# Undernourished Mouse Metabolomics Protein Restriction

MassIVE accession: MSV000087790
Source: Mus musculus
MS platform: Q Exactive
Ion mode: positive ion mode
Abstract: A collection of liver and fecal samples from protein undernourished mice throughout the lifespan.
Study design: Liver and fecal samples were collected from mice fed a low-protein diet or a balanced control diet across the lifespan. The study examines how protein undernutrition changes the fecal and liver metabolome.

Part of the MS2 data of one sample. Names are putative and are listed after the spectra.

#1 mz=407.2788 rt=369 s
{"peakList": [[407.2779, 100, "C24H39O5+ (precursor)"], [389.2684, 23, "C24H37O4+"], [371.2577, 50, "C24H35O3+"], [353.2464, 80, "C24H33O2+"], [343.2614, 32], [335.2350, 41], [161.1324, 19, "C12H17+"], [147.1163, 30, "C11H15+"], [145.1011, 22, "C11H13+"], [135.1165, 21, "C10H15+"], [133.1009, 21, "C10H13+"], [131.0853, 25, "C10H11+"], [121.1011, 23, "C9H13+"], [119.0859, 31, "C9H11+"], [109.1012, 33, "C8H13+"], [107.0854, 56, "C8H11+"], [105.0699, 38, "C8H9+"], [95.0854, 81, "C7H11+"], [93.0699, 64, "C7H9+"], [81.0699, 55, "C6H9+"], [79.0542, 19, "C6H7+"], [67.0543, 23, "C5H7+"]]}
#2 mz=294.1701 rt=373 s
{"peakList": [[277.1429, 100, "C16H21O4+"], [259.1328, 63, "C16H19O3+"], [241.1218, 18, "C16H17O2+"], [231.1376, 60, "C15H19O2+"], [226.0995, 7], [217.1220, 15, "C14H17O2+"], [215.1064, 9, "C14H15O2+"], [213.1269, 9, "C15H17O+"], [203.1061, 14, "C13H15O2+"], [202.0989, 8], [201.0910, 6, "C13H13O2+"], [198.1047, 6], [189.1270, 7, "C13H17O+"], [189.0912, 20, "C12H13O2+"], [175.1117, 7, "C12H15O+"], [175.0762, 8, "C11H11O2+"], [165.0909, 16, "C10H13O2+"], [151.0753, 13, "C9H11O2+"], [139.0750, 9, "C8H11O2+"], [93.0698, 11, "C7H9+"], [81.0697, 7, "C6H9+"], [55.0544, 5, "C4H7+"]]}
#3 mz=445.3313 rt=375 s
{"peakList": [[427.3210, 4, "C28H43O3+"], [205.1220, 8, "C13H17O2+"], [191.1064, 27, "C12H15O2+"], [189.1279, 6, "C13H17O+"], [177.0911, 7, "C11H13O2+"], [175.1125, 4, "C12H15O+"], [151.0752, 100, "C9H11O2+"], [149.0963, 16, "C10H13O+"], [147.1164, 4, "C11H15+"], [135.0810, 5, "C9H11O+"], [123.1160, 5, "C9H15+"], [123.0802, 9, "C8H11O+"], [121.1015, 6, "C9H13+"], [119.0855, 5, "C9H11+"], [109.1011, 6, "C8H13+"], [107.0855, 7, "C8H11+"], [105.0696, 4, "C8H9+"], [95.0855, 13, "C7H11+"], [93.0697, 6, "C7H9+"], [81.0698, 11, "C6H9+"], [79.0541, 5, "C6H7+"], [67.0542, 4, "C5H7+"]]}
#4 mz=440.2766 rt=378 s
{"peakList": [[440.2765, 39, "C20H43NO7P+ (precursor)"], [427.8100, 2], [422.2679, 8, "C20H41NO6P+"], [338.2209, 2], [257.2104, 3], [184.0732, 93, "C5H15NO4P+"], [142.8118, 2], [140.0967, 2], [130.1348, 2], [124.9999, 26, "C2H6O4P+"], [109.1009, 3], [104.1069, 100, "C5H14NO+"], [98.9842, 2], [95.0854, 5, "C7H11+"], [86.0963, 48, "C5H12N+"], [85.1010, 2], [81.0697, 2], [71.0854, 2], [71.0728, 6], [67.0539, 2], [60.0809, 17, "C3H10N+"], [57.0700, 6, "C4H9+"]]}
#5 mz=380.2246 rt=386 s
{"peakList": [[380.2277, 20, "C21H34NO3S+ (precursor)"], [362.2145, 4, "C21H32NO2S+"], [289.1796, 5, "C18H25O3+"], [271.1689, 10, "C18H23O2+"], [242.1559, 7], [230.1570, 50, "C12H24NOS+"], [203.1066, 5, "C13H15O2+"], [191.1064, 32, "C12H15O2+"], [182.1543, 4, "C11H20NO+"], [177.0908, 7, "C11H13O2+"], [151.0752, 100, "C9H11O2+"], [139.1115, 9, "C9H15O+"], [135.0802, 4, "C9H11O+"], [123.0803, 11, "C8H11O+"], [111.1167, 9, "C8H15+"], [95.0854, 13, "C7H11+"], [93.0696, 6, "C7H9+"], [92.0528, 20, "C3H10NS+"], [81.0699, 6, "C6H9+"], [75.0262, 67, "C3H7S+"], [69.0699, 22, "C5H9+"], [67.0543, 4, "C5H7+"]]}
#6 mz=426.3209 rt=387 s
{"peakList": [[373.2732, 51, "C24H37O3+"], [355.2625, 100, "C24H35O2+"], [337.2515, 5, "C24H33O+"], [245.1536, 6], [227.1794, 5, "C17H23+"], [213.1640, 9, "C16H21+"], [199.1481, 9, "C15H19+"], [185.1335, 5], [159.1168, 9, "C12H15+"], [157.1015, 5, "C12H13+"], [147.1165, 8, "C11H15+"], [145.1013, 10, "C11H13+"], [133.1010, 8, "C10H13+"], [131.0853, 6, "C10H11+"], [121.1009, 5, "C9H13+"], [119.0854, 10, "C9H11+"], [109.1010, 5, "C8H13+"], [107.0856, 8, "C8H11+"], [105.0700, 8, "C8H9+"], [95.0855, 8, "C7H11+"], [93.0700, 6, "C7H9+"], [81.0699, 10, "C6H9+"]]}
#7 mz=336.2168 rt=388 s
{"peakList": [[336.2212, 3], [304.9726, 2], [290.2100, 4], [182.0811, 63, "C9H12NO3+ (piece *NC(Cc1ccc(O)cc1)C(=O)O)"], [174.1947, 2], [165.0546, 36, "C9H9O3+ (piece *C(Cc1ccc(O)cc1)C(=O)O)"], [155.1428, 3, "C10H19O+ (piece *C(=O)CCCCCCCCC)"], [147.0439, 9, "C9H7O2+"], [136.0758, 100, "C8H10NO+ tyrosine immonium"], [136.0163, 2], [132.9935, 2], [123.0441, 19, "C7H7O2+"], [119.0492, 20, "C8H7O+"], [95.0490, 4, "C6H7O+ (piece *c1ccc(O)cc1)"], [91.0541, 12, "C7H7+ benzyl/tropylium"], [85.1011, 4, "C6H13+ (piece *CCCCCC)"], [82.9602, 2], [81.0699, 4, "C6H9+"], [79.9277, 2], [71.0855, 8, "C5H11+ (piece *CCCCC)"], [68.0801, 2], [57.0700, 6, "C4H9+ (piece *CCCC)"]]}
#8 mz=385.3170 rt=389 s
{"peakList": [[385.3162, 100, "C20H41N4O3+ (precursor)"], [368.2888, 4], [326.2682, 6, "C19H36NO3+"], [175.1191, 13, "C6H15N4O2+"], [158.0922, 25, "C6H12N3O2+"], [149.0957, 5], [130.0971, 3, "C5H12N3O+"], [116.0705, 19, "C5H10NO2+"], [115.0864, 7, "C5H11N2O+"], [112.0868, 13, "C5H10N3+"], [109.1008, 3, "C8H13+"], [97.0759, 4, "C5H9N2+"], [95.0855, 4, "C7H11+"], [93.0699, 3], [81.0696, 6, "C6H9+"], [72.0807, 5, "C4H10N+"], [71.0854, 6, "C5H11+"], [71.0491, 3, "C4H7O+"], [70.0651, 46, "C4H8N+"], [69.0698, 3, "C5H9+"], [60.0557, 8], [57.0701, 9, "C4H9+"]]}
#9 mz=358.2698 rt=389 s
{"peakList": [[341.2425, 38], [297.2521, 4], [295.3398, 3], [267.1953, 3], [200.2002, 4, "C12H26NO+"], [183.1740, 9, "C12H23O+"], [159.0764, 100, "C6H11N2O3+"], [115.0866, 15, "C5H11N2O+"], [114.0550, 10, "C5H8NO2+"], [113.0708, 43, "C5H9N2O+"], [109.1011, 9, "C8H13+"], [97.1014, 3, "C7H13+"], [95.0856, 14, "C7H11+"], [85.1011, 7, "C6H13+"], [84.0807, 6], [83.0854, 3, "C6H11+"], [81.0698, 8, "C6H9+"], [71.0855, 14, "C5H11+"], [70.0651, 58, "C4H8N+"], [69.0700, 3, "C5H9+"], [67.0543, 6, "C5H7+"], [57.0701, 35, "C4H9+"]]}
#10 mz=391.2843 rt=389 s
{"peakList": [[373.2731, 61, "C24H37O3+"], [355.2625, 97, "C24H35O2+"], [337.2519, 29, "C24H33O+"], [309.2575, 100, "C23H33+"], [215.1797, 18, "C16H23+"], [201.1640, 15, "C15H21+"], [199.1481, 20, "C15H19+"], [159.1170, 15, "C12H15+"], [149.1324, 25, "C11H17+"], [147.1169, 20, "C11H15+"], [145.1012, 77, "C11H13+"], [133.1011, 17, "C10H13+"], [121.1011, 15, "C9H13+"], [119.0856, 19, "C9H11+"], [109.1010, 18, "C8H13+"], [107.0855, 24, "C8H11+"], [105.0699, 22, "C8H9+"], [95.0852, 23, "C7H11+"], [93.0699, 21, "C7H9+"], [91.0543, 13, "C7H7+"], [81.0698, 24, "C6H9+"], [67.0542, 14]]}
#11 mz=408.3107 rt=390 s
{"peakList": [[391.2832, 40, "C24H39O4+"], [373.2730, 100, "C24H37O3+"], [355.2623, 67, "C24H35O2+"], [337.2516, 19, "C24H33O+"], [309.2574, 63, "C23H33+"], [215.1798, 10, "C16H23+"], [201.1640, 10, "C15H21+"], [199.1483, 17, "C15H19+"], [159.1170, 13, "C12H15+"], [157.1010, 11, "C12H13+"], [149.1324, 21, "C11H17+"], [147.1167, 14, "C11H15+"], [145.1012, 54, "C11H13+"], [133.1018, 14, "C10H13+"], [119.0858, 13, "C9H11+"], [109.1015, 13, "C8H13+"], [107.0854, 16, "C8H11+"], [105.0701, 12, "C8H9+"], [95.0855, 14, "C7H11+"], [93.0699, 12, "C7H9+"], [81.0698, 16, "C6H9+"], [67.0543, 11, "C5H7+"]]}
#12 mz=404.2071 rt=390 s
{"peakList": [[387.1801, 4], [342.2473, 4], [341.2412, 5], [267.1215, 3], [159.0766, 5], [147.0647, 3], [129.0550, 4], [121.0649, 36, "C8H9O+"], [119.0492, 4], [111.0436, 3], [105.0698, 100, "C8H9+"], [93.0696, 18, "C7H9+"], [93.0645, 4], [91.0542, 6, "C7H7+"], [85.0284, 3], [83.0490, 4], [79.0540, 4], [70.0652, 4], [69.0335, 15, "C4H5O+"], [67.0542, 5, "C5H7+"], [57.0701, 5, "C4H9+"], [57.0338, 5, "C3H5O+"]]}
#13 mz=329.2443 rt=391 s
{"peakList": [[329.2447, 4, "C17H33N2O4+ (precursor)"], [293.2107, 2], [268.2632, 21], [200.2005, 9, "C12H26NO+"], [183.1742, 7], [147.0764, 25, "C5H11N2O3+"], [130.0499, 100, "C5H8NO3+"], [129.0658, 34, "C5H9N2O2+"], [109.1011, 4, "C8H13+"], [101.0710, 8, "C4H9N2O+"], [98.9840, 4], [95.0854, 7, "C7H11+"], [93.0699, 3], [85.1010, 3, "C6H13+"], [84.0443, 62, "C4H6NO+"], [83.0854, 2, "C6H11+"], [83.0603, 22, "C4H7N2+"], [81.0699, 5, "C6H9+"], [71.0856, 8, "C5H11+"], [67.0543, 6, "C5H7+"], [57.0701, 13, "C4H9+"], [55.0545, 2, "C4H7+"]]}
#14 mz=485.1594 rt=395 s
{"peakList": [[467.3127, 7], [391.1166, 100, "C23H19O6+"], [379.1168, 42, "C22H19O6+"], [297.0754, 48, "C17H13O5+"], [285.0756, 25, "C16H13O5+"], [273.0754, 14, "C15H13O5+"], [271.0596, 26, "C15H11O5+"], [253.0497, 12, "C15H9O4+"], [195.0286, 93, "C9H7O5+"], [183.0284, 22, "C8H7O5+"], [177.0182, 84, "C9H5O4+"], [165.0181, 59, "C8H5O4+"], [153.0182, 10, "C7H5O4+"], [121.0650, 22, "C8H9O+"], [109.1011, 7, "C8H13+"], [109.0281, 28, "C6H5O2+"], [107.0855, 7, "C8H11+"], [107.0492, 75, "C7H7O+"], [95.0855, 9, "C7H11+"], [95.0492, 10, "C6H7O+"], [81.0698, 12, "C6H9+"], [81.0335, 14, "C5H5O+"]]}
#15 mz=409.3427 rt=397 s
{"peakList": [[409.3422, 52, "C24H45N2O3+ (precursor)"], [374.2763, 2], [356.2638, 2], [225.0865, 3], [189.1275, 7, "C13H17O+"], [149.0959, 9, "C10H13O+"], [147.1126, 10, "C6H15N2O2+"], [145.1014, 2], [133.1019, 3], [130.0862, 22, "C6H12NO2+"], [129.1022, 27, "C6H13N2O+"], [121.1016, 2], [109.1010, 3], [107.0852, 2], [105.0702, 3], [95.0855, 8, "C7H11+"], [93.0699, 5, "C7H9+"], [84.0807, 100, "C5H10N+"], [81.0699, 11, "C6H9+"], [69.0700, 4, "C5H9+"], [67.0543, 6, "C5H7+"], [55.0543, 3]]}
#16 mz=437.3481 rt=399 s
{"peakList": [[437.3478, 100, "C24H45N4O3+ (precursor)"], [420.3215, 3, "C24H42N3O3+"], [378.2996, 4, "C23H40NO3+"], [175.1187, 12, "C6H15N4O2+"], [158.0923, 21, "C6H12N3O2+"], [130.0972, 4, "C5H12N3O+"], [116.0705, 20, "C5H10NO2+"], [115.0863, 6, "C5H11N2O+"], [114.1024, 2, "C5H12N3+"], [112.0869, 13, "C5H10N3+"], [97.0758, 3, "C5H9N2+"], [95.0856, 8, "C7H11+"], [93.0698, 2, "C7H9+"], [81.0698, 10, "C6H9+"], [79.0541, 3, "C6H7+"], [72.0807, 6, "C4H10N+"], [71.0491, 3, "C4H7O+"], [70.0652, 46, "C4H8N+"], [69.0698, 4, "C5H9+"], [67.0543, 10, "C5H7+"], [60.0558, 8], [55.0544, 2, "C4H7+"]]}
#17 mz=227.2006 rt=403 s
{"peakList": [[227.2002, 12, "C14H27O2+ (precursor)"], [209.1528, 15], [191.1788, 66, "C14H23+"], [163.9648, 20], [151.1480, 64, "C11H19+"], [149.1324, 37, "C11H17+"], [135.1170, 25], [123.1168, 31, "C9H15+"], [121.1013, 42, "C9H13+"], [119.9751, 23], [109.1011, 100, "C8H13+"], [107.0854, 43, "C8H11+"], [100.9669, 13], [95.0855, 95, "C7H11+"], [93.0697, 16, "C7H9+"], [85.0646, 19, "C5H9O+"], [83.0855, 30, "C6H11+"], [81.0699, 35, "C6H9+"], [69.0699, 87, "C5H9+"], [67.0543, 22, "C5H7+"], [57.0700, 21, "C4H9+"], [55.0544, 22, "C4H7+"]]}
#18 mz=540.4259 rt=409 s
{"peakList": [[459.3450, 12, "C29H47O4+"], [441.3354, 46, "C29H45O3+"], [423.3247, 19, "C29H43O2+"], [205.1218, 13, "C13H17O2+"], [203.1069, 9, "C13H15O2+"], [165.0911, 100, "C10H13O2+"], [163.1112, 9, "C11H15O+"], [151.0756, 12, "C9H11O2+"], [149.0962, 79, "C10H13O+"], [135.1167, 11, "C10H15+"], [133.1012, 8, "C10H13+"], [131.0855, 11, "C10H11+"], [123.1164, 16, "C9H15+"], [121.1012, 10, "C9H13+"], [109.1011, 23, "C8H13+"], [107.0856, 12, "C8H11+"], [105.0695, 10, "C8H9+"], [95.0855, 29, "C7H11+"], [93.0698, 10, "C7H9+"], [81.0698, 23, "C6H9+"], [69.0698, 13, "C5H9+"], [67.0542, 13, "C5H7+"]]}
#19 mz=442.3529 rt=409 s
{"peakList": [[442.3520, 69, "C25H48NO5+ (precursor)"], [165.0909, 3], [156.0765, 2], [149.0958, 2], [145.0489, 3], [144.1011, 3], [136.0758, 2], [110.0713, 9], [109.1007, 3], [95.0853, 7, "C7H11+"], [93.0699, 3], [85.0284, 100, "C4H5O2+"], [84.0803, 3], [83.0852, 4], [83.0487, 2], [81.0696, 5, "C6H9+"], [79.0539, 3], [69.0697, 3], [67.0542, 4, "C5H7+"], [60.0810, 11, "C3H10N+"], [57.0337, 3], [55.0544, 3]]}
#20 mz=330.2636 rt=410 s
{"peakList": [[295.2257, 37, "C18H31O3+"], [277.2156, 70, "C18H29O2+"], [195.1386, 48], [173.1170, 50, "C9H17O3+"], [148.0598, 40], [139.1116, 27, "C9H15O+"], [130.0498, 50], [109.1011, 52, "C8H13+"], [107.0854, 27, "C8H11+"], [95.0855, 55, "C7H11+"], [93.0698, 67, "C7H9+"], [91.0541, 39, "C7H7+"], [84.0443, 61], [83.0854, 29, "C6H11+"], [83.0490, 27, "C5H7O+"], [81.0698, 96, "C6H9+"], [79.0543, 40, "C6H7+"], [74.0601, 44], [69.0699, 48, "C5H9+"], [67.0542, 100, "C5H7+"], [57.0700, 29, "C4H9+"], [55.0545, 50, "C4H7+"]]}

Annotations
1 (407.2788): Ion C24H39O5+, likely [M+H]+ of C24H38O5; structure open. Likely class: Steroids and steroid derivatives.
Ranked candidates for C24H38O5 [M+H]+: CC(CCC(=O)O)C1CCC2C3C(=O)C(O)C4CC(O)CCC4(C)C3CCC12C (0.14) | 3alpha,12beta-Dihydroxy-11-oxo-5beta-cholan-24-oic Acid, CC(CCC(=O)O)C1CCC2C3CCC4CC(O)CCC4(C)C3C(=O)C(O)C12C (0.06) | 7-Ketodeoxycholic acid, CC(CCC(=O)O)C1CCC2C3C(=O)CC4CC(O)CCC4(C)C3CC(O)C12C (0.04) | CC(CCC(=O)O)C1CCC2C3CCC4CC(O)CCC4(C)C3CC(=O)OC12C (0.04) | not listed (0.72)
2 (294.1701): Composition C16H24NO4+; not identified further.
3 (445.3313): Composition C28H45O4+; not identified further.
4 (440.2766): [M+H]+ of LPC 12:0, C20H42NO7P (rule-based lipid annotation). The spectrum gives chain length, not branching or attachment site.
5 (380.2246): Composition C21H34NO3S+; not identified further.
6 (426.3209): [M+NH4]+, C24H40O5, CC(CCC(=O)O)C1CCC2C3C(O)CC4CC(O)CCC4(C)C3CC(O)C12C, cholic acid [level 2]
7 (336.2168): C19H29NO4, seen as [M+H]+. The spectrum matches C10:0 N-Acyl Tyrosine, CCCCCCCCCC(=O)NC(Cc1ccc(O)cc1)C(=O)O (MSI level 2).
8 (385.3170): Putatively C14:0 N-Acyl Arginine (C20H40N4O3, [M+H]+): CCCCCCCCCCCCCC(=O)NC(CCCN=C(N)N)C(=O)O The spectrum does not place double bonds or branches.
9 (358.2698): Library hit: Citrulline-C12:0; C18H35N3O4; [M+H]+; CCCCCCCCCCCC(=O)NC(CCCNC(N)=O)C(=O)O. Branching and double-bond position are not determined by this spectrum.
10 (391.2843): Putatively 12-Ketolithocholic acid (C24H38O4, [M+H]+): CC(CCC(=O)O)C1CCC2C3CCC4CC(O)CCC4(C)C3CC(=O)C12C Regioisomers cannot be ruled out by MS2. Co-elutes with 11, which gives this ion as a fragment: possibly formed in the source.
11 (408.3107): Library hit: 12-Ketolithocholic acid; C24H38O4; [M+NH4]+; CC(CCC(=O)O)C1CCC2C3CCC4CC(O)CCC4(C)C3CC(=O)C12C.
12 (404.2071): Ion C22H30NO6+, likely [M+NH4]+ of C22H26O6; structure open.
Ranked candidates for C22H26O6 [M+NH4]+: Cc1ccc(C2OC3COC(c4ccc(C)cc4)OC3C(C(O)CO)O2)cc1 (0.47) | Cc1ccc(C2OCC(C(O)C(O)C3COC(c4ccc(C)cc4)O3)O2)cc1 (0.09) | Cc1ccccc1C1OC2COC(c3ccccc3C)OC2C(C(O)CO)O1 (0.04) | Cc1ccc(C2OCC(C3OC(c4ccc(C)cc4)OC3C(O)CO)O2)cc1 (0.03) | not listed (0.37)
13 (329.2443): [M+H]+ of C17H32N2O4; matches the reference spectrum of CCCCCCCCCCCC(=O)NC(CCC(N)=O)C(=O)O. Chain, branch and double-bond positions are not determined.
14 (485.1594): Ion C29H25O7+, likely [M+H]+ of C29H24O7; structure open.
15 (409.3427): Ion C24H45N2O3+, likely [M+H]+ of C24H44N2O3; structure open.
16 (437.3481): Ion C24H45N4O3+, likely [M+H]+ of C24H44N4O3; structure open.
17 (227.2006): Ion C14H27O2+, likely [M+H]+ of C14H26O2; structure open.
18 (540.4259): Best ion formula, uncertain: C31H58NO6+. Confidence 0.88.
19 (442.3529): Fragments are those of a acylcarnitine. Mass fits CAR 18:1;O, C25H47NO5, as [M+H]+.
20 (330.2636): Composition C18H36NO4+; not identified further. Confidence 1.00.
